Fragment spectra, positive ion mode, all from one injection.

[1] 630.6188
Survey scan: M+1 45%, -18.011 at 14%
above 15% of base peak: 69.0704 [C5H9+]; 83.0855 [C6H11+]; 95.0857 [C7H11+]; 215.0128; 264.2681; 390.3742 [C26H48NO+]; 612.6086 [C42H78NO+ loss of H2O]; 630.6237 [C42H80NO2+ (precursor)]. below 15%: 67.0549 [C5H7+]; 89.0599.
Which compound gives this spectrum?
Head-group and chain ions give ceramide: Cer 18:1;O2/24:1, C42H81NO3, [M+H-H2O]+. Double-bond positions are not determined. RT 17.7 min.

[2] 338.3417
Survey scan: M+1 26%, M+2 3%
above 15% of base peak: 57.0705 [C4H9+]; 69.0705 [C5H9+]; 71.0861 [C5H11+]; 81.0705 [C6H9+]; 83.0860 [C6H11+]; 95.0859 [C7H11+]; 97.1016 [C7H13+]; 303.3048 [C22H39+ loss of H2O + NH3]; 321.3145; 338.3411 [C22H44NO+ (precursor)].
Identity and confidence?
Likely formula C22H43NO ([M+H]+, ion C22H44NO+). Class: Fatty Acyls. (p = 0.97). RT 17.1 min.

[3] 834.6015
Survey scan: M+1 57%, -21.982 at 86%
above 15% of base peak: 184.0733 [C5H15NO4P+]. below 15%: 60.0814; 86.0970 [C5H12N+]; 124.9999 [C2H6O4P+]; 185.0772.
Best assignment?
Fragments are those of a phosphatidylcholine. Mass fits PC 40:6, C48H84NO8P, as [M+H]+. Sum composition; the individual chains are not resolved. RT 18.3 min.

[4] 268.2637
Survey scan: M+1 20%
above 15% of base peak: 268.2634 [C17H34NO+ (precursor)]. below 15%: 57.0706 [C4H9+]; 58.0659 [C3H8N+]; 71.0860 [C5H11+]; 81.0704 [C6H9+]; 85.1015 [C6H13+]; 95.0861 [C7H11+]; 109.1014 [C8H13+]; 211.2058 [C14H27O+ loss of C3H7N]; 212.1199.
Identity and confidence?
Composition C17H34NO+; not identified further. (p = 1.00). RT 17.4 min.

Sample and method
Source: Mus musculus
Instrument: Thermo Q Exactive HF-X Orbitrap
Extract: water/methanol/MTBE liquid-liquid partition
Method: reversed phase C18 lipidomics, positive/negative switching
Material: liver
Strain: C57BL/6J
Genotype: wild type
Sample: experimental factor(s): p53 +/+
Dataset: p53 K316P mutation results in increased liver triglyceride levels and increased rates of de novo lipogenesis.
